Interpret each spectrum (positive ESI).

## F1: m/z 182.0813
strong (>30%): 91.0541 [C7H7+ benzyl/tropylium] 95.0490 [C6H7O+ from *c1ccc(O)cc1] 119.0492 [C8H7O+] 123.0440 [C7H7O2+] 136.0758 [C8H10NO+ tyrosine immonium]
medium (5-30%): 80.0493 108.0807 147.0441 [C9H7O2+] 154.0501 164.1074 165.0550 [C9H9O3+] 182.0819 [precursor]
weak (<5%): 55.0543 67.0542 [C5H7+] 68.0494 69.0334 72.9365 79.0540 94.0650 107.0492 [C7H7O+ hydroxybenzyl] 108.0442 109.0645 [C7H9O+ from *Cc1ccc(O)cc1] 118.0654 [C8H8N+] 136.0390 136.1121 146.0603 152.1068 164.0708
ID: Neutral formula C9H11NO3 ([M+H]+); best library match Tyrosine, SMILES NC(Cc1ccc(O)cc1)C(=O)O. RT = 2.5 min

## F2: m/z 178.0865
strong (>30%): 91.0539 [C7H7+] 119.0489 [C8H7O+] 136.0756 [C8H10NO+]
medium (5-30%): 55.9342
weak (<5%): 58.0649 72.9368 90.9475 107.0492 118.0651
ID: Ion formula C10H12NO2+; adduct and structure open. Estimated probability 1.00. RT = 2.5 min

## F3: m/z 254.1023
strong (>30%): 160.0758 [C10H10NO+] 194.0448 [C9H8NO4+] 200.0708 [C12H10NO2+] 204.0294 222.0402
medium (5-30%): 85.0283 [C4H5O2+] 104.0495 [C7H6N+] 120.0443 [C7H6NO+] 122.0601 [C7H8NO+] 124.0756 [C7H10NO+] 132.0809 [C9H10N+] 134.0603 [C8H8NO+] 148.0393 [C8H6NO2+] 150.0548 [C8H8NO2+] 162.0550 [C9H8NO2+] 162.0915 [C10H12NO+] 166.0502 [C8H8NO3+] 168.0661 [C8H10NO3+] 172.0761 [C11H10NO+] 176.0348 [C9H6NO3+] 176.0707 [C10H10NO2+] 178.0503 [C9H8NO3+] 178.0864 [C10H12NO2+] 188.0708 [C11H10NO2+] 208.0972 [C11H14NO3+] 218.0817 [C12H12NO3+] 236.0925 [C12H14NO4+] 254.1028 [precursor]
ID: Ion formula C12H16NO5+; adduct and structure open. Estimated probability 0.99. RT = 2.5 min

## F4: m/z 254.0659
strong (>30%): 124.0756 [C7H10NO+] 148.0394 [C8H6NO2+] 160.0757 194.0447 [C9H8NO4+] 204.0294 [C10H6NO4+] 222.0402 [C10H8NO5+]
medium (5-30%): 84.0443 [C4H6NO+] 85.0283 [C4H5O2+] 98.0598 [C5H8NO+] 104.0491 [C7H6N+] 105.0338 [C7H5O+] 120.0443 [C7H6NO+] 122.0601 [C7H8NO+] 134.0599 [C8H8NO+] 150.0548 [C8H8NO2+] 162.0549 [C9H8NO2+] 162.0913 166.0498 [C8H8NO3+] 172.0758 176.0346 [C9H6NO3+] 176.0710 [C10H10NO2+] 178.0497 [C9H8NO3+] 178.0857 190.0866 200.0707 208.0969 218.0819 236.0914
ID: Likely formula C11H11NO6 ([M+H]+, ion C11H12NO6+). Estimated probability 0.93. RT = 2.5 min

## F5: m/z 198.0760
strong (>30%): 82.0649 [C5H8N+] 106.0650 [C7H8N+] 152.0706 [C8H10NO2+]
medium (5-30%): 55.0177 [C3H3O+] 55.0541 [C4H7+] 67.0540 [C5H7+] 69.0331 [C4H5O+] 79.0539 [C6H7+] 81.0332 [C5H5O+] 83.0490 [C5H7O+] 84.0443 [C4H6NO+] 96.0443 [C5H6NO+] 96.0807 [C6H10N+] 98.0597 [C5H8NO+] 108.0809 [C7H10N+] 109.0520 110.0599 [C6H8NO+] 111.0439 [C6H7O2+] 124.0758 [C7H10NO+] 126.0912 [C7H12NO+] 128.0706 [C6H10NO2+] 134.0597 [C8H8NO+] 180.0656 [C9H10NO3+]
weak (<5%): 53.0386 [C4H5+] 68.0493 [C4H6N+] 70.0649 [C4H8N+] 108.0442 [C6H6NO+] 138.0547
ID: Ion formula C9H12NO4+; adduct and structure open. Estimated probability 0.99. RT = 2.6 min

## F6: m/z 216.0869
strong (>30%): 82.0649 [C5H8N+] 106.0650 [C7H8N+] 110.0599 [C6H8NO+] 124.0757 [C7H10NO+] 152.0707 [C8H10NO2+]
medium (5-30%): 55.0177 [C3H3O+] 55.0541 [C4H7+] 67.0540 [C5H7+] 69.0332 [C4H5O+] 81.0333 [C5H5O+] 83.0489 [C5H7O+] 84.0806 [C5H10N+] 88.0391 [C3H6NO2+] 94.0649 [C6H8N+] 98.0599 [C5H8NO+] 108.0806 [C7H10N+] 111.0439 [C6H7O2+] 126.0912 [C7H12NO+] 128.0705 [C6H10NO2+] 129.0546 [C6H9O3+] 138.0549 [C7H8NO2+] 170.0815 [C8H12NO3+] 180.0659 [C9H10NO3+]
weak (<5%): 79.0540 87.0438 98.0963 108.0442 [C6H6NO+] 109.0520
ID: Likely formula C9H13NO5 ([M+H]+, ion C9H14NO5+). Estimated probability 0.87. RT = 2.6 min

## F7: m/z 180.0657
strong (>30%): 106.0650 [C7H8N+]
medium (5-30%): 79.0540 [C6H7+] 81.0333 [C5H5O+] 82.0649 [C5H8N+] 107.0602 124.0757 [C7H10NO+] 134.0600 [C8H8NO+] 152.0706 [C8H10NO2+]
weak (<5%): 53.0386 55.0178 80.0494 [C5H6N+] 83.0490 95.0491 95.0603 96.0440 96.0808 108.0441 109.0523 110.0599 [C6H8NO+] 134.0966 180.0650 [precursor]
ID: Ion formula C9H10NO3+; adduct and structure open. Estimated probability 1.00. RT = 2.6 min

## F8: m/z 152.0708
strong (>30%): 69.0337 [C4H5O+] 106.0657 [C7H8N+] 110.0606 [C6H8NO+]
medium (5-30%): 55.0545 [C4H7+] 65.0387 [C5H5+] 67.0544 [C5H7+] 68.0496 [C4H6N+] 69.9503 78.0340 [C5H4N+] 79.0545 [C6H7+] 80.0495 [C5H6N+] 82.0656 [C5H8N+] 83.0496 [C5H7O+] 95.0494 [C6H7O+] 96.0450 [C5H6NO+] 96.0807 [C6H10N+] 107.0489 [C7H7O+] 124.0768 134.0609 152.0716 [precursor]
weak (<5%): 52.9647 56.0496 [C3H6N+] 71.9293 72.9372 109.0533 147.0733
ID: Ion formula C8H10NO2+; adduct and structure open. Estimated probability 1.00. RT = 2.6 min

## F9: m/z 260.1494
strong (>30%): 68.0497 [C4H6N+] 84.0447 [C4H6NO+] 114.0556 [C5H8NO2+] 160.0615
medium (5-30%): 85.0288 [C4H5O2+] 86.0968 [C5H12N+] 96.0449 [C5H6NO+] 102.0554 [C4H8NO2+] 130.0507 142.0508
weak (<5%): 150.0554
ID: Likely formula C12H21NO5 ([M+H]+, ion C12H22NO5+). Estimated probability 0.96. RT = 2.6 min

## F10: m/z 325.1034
strong (>30%): 233.0919 [C12H13N2O3+] 261.0867 [C13H13N2O4+]
medium (5-30%): 70.0651 [C4H8N+] 85.0281 [C4H5O2+] 86.0597 [C4H8NO+] 132.0651 [C5H10NO3+] 149.0711 [C8H9N2O+] 187.0869 [C11H11N2O+] 195.0762 [C9H11N2O3+] 215.0818 [C12H11N2O2+] 279.0984 307.0912 [C14H15N2O6+]
weak (<5%): 89.1045 89.9239 104.0492 [C7H6N+] 119.0600 181.8350 182.0442 248.7360 250.0015 325.1010 [precursor]
ID: Likely formula C14H16N2O7 ([M+H]+, ion C14H17N2O7+). Likely class: Carboxylic acids and derivatives. Estimated probability 0.96. RT = 2.6 min

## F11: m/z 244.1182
strong (>30%): 69.0697 [C5H9+] 85.0283 [C4H5O2+] 86.0963 [C5H12N+] 130.0499 [C5H8NO3+] 142.0501 [C6H8NO3+] 169.0862 [C9H13O3+] 198.1128 [C10H16NO3+]
medium (5-30%): 55.0178 [C3H3O+] 68.0492 [C4H6N+] 72.0807 [C4H10N+] 73.0282 [C3H5O2+] 73.0647 [C4H9O+] 73.0841 84.0443 [C4H6NO+] 84.0808 [C5H10N+] 85.0477 96.0442 [C5H6NO+] 97.0285 [C5H5O2+] 97.0647 [C6H9O+] 120.0443 [C7H6NO+] 123.0805 [C8H11O+] 124.0388 [C6H6NO2+] 124.0757 [C7H10NO+] 138.0550 [C7H8NO2+] 152.0705 [C8H10NO2+] 156.0654 [C7H10NO3+] 180.0662 [C9H10NO3+] 244.1178 [precursor]
ID: Likely formula C11H17NO5 ([M+H]+, ion C11H18NO5+). Estimated probability 0.80. RT = 2.6 min.
Ranked candidates for C11H17NO5 [M+H]+: CC(C)CC(C(=O)O)N1CC(C(=O)O)CC1=O (37%) | CCC(C)C(C(=O)O)N1CC(C(=O)O)CC1=O (5%) | not listed (58%)

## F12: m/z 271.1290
strong (>30%): 72.0805 [C4H10N+] 84.0442 [C4H6NO+] 130.0498 [C5H8NO3+]
medium (5-30%): 138.0913 [C8H12NO+] 156.1019 [C8H14NO2+] 165.0658 [C8H9N2O2+] 184.0970 [C9H14NO3+]
weak (<5%): 56.0494 [C3H6N+] 68.0492 70.0649 85.0282 85.0477 97.0284 135.0634 137.1072 142.0501 157.0683 172.0606 183.1130
ID: Ion formula C12H19N2O5+; adduct and structure open. Estimated probability 1.00. RT = 2.6 min

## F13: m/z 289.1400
strong (>30%): 72.0807 [C4H10N+] 84.0443 [C4H6NO+] 130.0499 [C5H8NO3+]
medium (5-30%): 118.0863 [C5H12NO2+] 138.0916 [C8H12NO+] 156.1020 [C8H14NO2+] 184.0970 [C9H14NO3+]
weak (<5%): 172.0607 183.1131
ID: Likely formula C12H20N2O6 ([M+H]+, ion C12H21N2O6+). Estimated probability 1.00. RT = 2.6 min.
Ranked candidates for C12H20N2O6 [M+H]+: CC(=O)NC(CCC(=O)NC(C(=O)O)C(C)C)C(=O)O (in silico) (22%) | not listed (78%)

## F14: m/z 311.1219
strong (>30%): 212.0530 [C7H11NNaO5+]
medium (5-30%): 194.0422 [C7H9NNaO4+] 311.1220 [precursor]
weak (<5%): 140.0679 [C5H11NNaO2+] 152.0315 [C5H7NNaO3+]
ID: Likely formula C12H20N2O6 ([M+Na]+, ion C12H20N2NaO6+). Likely class: Carboxylic acids and derivatives. Estimated probability 0.99. RT = 2.6 min.
Ranked candidates for C12H20N2O6 [M+Na]+: CC(=O)NC(CCC(=O)NC(C(=O)O)C(C)C)C(=O)O (in silico) (19%) | CCCC(NC(=O)CCC(NC(C)=O)C(=O)O)C(=O)O (8%) | not listed (73%)

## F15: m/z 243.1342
strong (>30%): 72.0805 [C4H10N+] 84.0441 [C4H6NO+] 86.0962 [C5H12N+] 130.0498 [C5H8NO3+]
medium (5-30%): 55.0541 [C4H7+] 56.0494 [C3H6N+] 84.0808 [C5H10N+] 120.0234 132.1018 [C6H14NO2+] 137.1076 [C8H13N2+] 138.0340 138.0913 [C8H12NO+] 156.1021 [C8H14NO2+] 184.0973 [C9H14NO3+]
weak (<5%): 70.0649 [C4H8N+] 71.9226 87.0385 95.0603 [C5H7N2+] 110.0959 136.0857 155.1170 183.1138
ID: Ion formula C11H19N2O4+; adduct and structure open. Estimated probability 1.00. RT = 2.6 min

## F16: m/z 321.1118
strong (>30%): 84.0444 [C4H6NO+] 130.0498 [C5H8NO3+]
medium (5-30%): 61.0107 [C2H5S+] 104.0528 [C4H10NS+] 122.0600 [C7H8NO+] 133.0318 [C5H9O2S+] 150.0583 [C5H12NO2S+] 168.0656 [C8H10NO3+] 216.0690 [C9H14NO3S+]
weak (<5%): 86.0600 102.0549 131.0161 170.0635 172.0606
ID: Likely formula C12H20N2O6S ([M+H]+, ion C12H21N2O6S+). Likely class: Carboxylic acids and derivatives. Estimated probability 1.00. RT = 2.7 min.
Ranked candidates for C12H20N2O6S [M+H]+: CSCCC(NC(=O)CCC(NC(C)=O)C(=O)O)C(=O)O (in silico) (22%) | not listed (78%)

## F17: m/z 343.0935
strong (>30%): 212.0530 [C7H11NNaO5+]
medium (5-30%): 172.0403 [C5H11NNaO2S+] 194.0422 [C7H9NNaO4+] 343.0938 [precursor]
weak (<5%): 70.0649 152.0316 [C5H7NNaO3+] 238.0512
ID: Likely formula C12H20N2O6S ([M+Na]+, ion C12H20N2NaO6S+). Estimated probability 0.99. RT = 2.7 min.
Ranked candidates for C12H20N2O6S [M+Na]+: CSCCC(NC(=O)CCC(NC(C)=O)C(=O)O)C(=O)O (in silico) (20%) | CSCCC(NC(=O)C(CCC(=O)O)NC(C)=O)C(=O)O (in silico) (3%) | not listed (77%)

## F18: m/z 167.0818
strong (>30%): 123.0916 [C7H11N2+] 139.0867 [C7H11N2O+]
medium (5-30%): 53.0385 [C4H5+] 55.0542 [C4H7+] 80.0493 [C5H6N+] 81.0445 [C4H5N2+] 82.0650 [C5H8N+] 84.9595 121.0760 [C7H9N2+]
weak (<5%): 54.0337 56.0494 56.9647 65.0386 67.0541 68.0495 70.0648 79.0540 95.0492 108.0682 122.0713 149.0706 167.0815 [precursor]
ID: Likely formula C8H10N2O2 ([M+H]+, ion C8H11N2O2+). Likely class: Diazines. Estimated probability 0.97. RT = 2.7 min.
Ranked candidates for C8H10N2O2 [M+H]+: Cc1nc(C)c(C(=O)O)nc1C (36%) | 2-(2,5-dimethylpyrimidin-4-yl)acetic acid, Cc1ncc(C)c(CC(=O)O)n1 (4%) | 2-(3,6-dimethylpyrazin-2-yl)acetic acid, Cc1cnc(C)c(CC(=O)O)n1 (4%) | not listed (56%)

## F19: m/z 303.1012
strong (>30%): 61.0105 [C2H5S+] 84.0442 [C4H6NO+] 104.0526 [C4H10NS+] 122.0599 [C7H8NO+] 130.0498 [C5H8NO3+] 168.0656 [C8H10NO3+]
medium (5-30%): 70.0648 [C4H8N+] 86.0600 [C4H8NO+] 114.0549 [C5H8NO2+] 131.0158 [C5H7O2S+] 144.0660 [C6H10NO3+] 150.0597 167.0813 [C8H11N2O2+] 170.0636 [C8H12NOS+] 216.0689 [C9H14NO3S+]
weak (<5%): 73.0696 88.0427 94.0646 [C6H8N+] 202.9079 275.7779
ID: Ion formula C12H19N2O5S+; adduct and structure open. Estimated probability 0.96. RT = 2.7 min

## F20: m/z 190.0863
strong (>30%): 118.0649 [C8H8N+] 130.0650 [C9H8N+] 144.0807 [C10H10N+]
medium (5-30%): 73.0282 90.9474 117.0697 [C9H9+] 132.0807 [C9H10N+] 143.0723 172.0767
weak (<5%): 72.9369 115.0544 [C9H7+] 115.9697 117.0574 120.0810 130.9661 131.0723 148.9766 160.0751 [C10H10NO+] 190.0863 [precursor]
ID: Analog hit: Indolelactic acid | O=C(O)C(O)Cc1c[nH]c2ccccc12 | [M+H]+ | delta -15.9949 | -O. Formula C11H11NO2, [M+H]+. The formula is firmer than the structure. RT = 2.7 min

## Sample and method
Sample origin: Amycolatopsis japonicum
MS platform: Orbitrap ID-X
Preparation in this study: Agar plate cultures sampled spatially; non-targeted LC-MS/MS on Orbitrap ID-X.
Run details: genotype: EDDS gene deletion mutant; setting: agar plate
Data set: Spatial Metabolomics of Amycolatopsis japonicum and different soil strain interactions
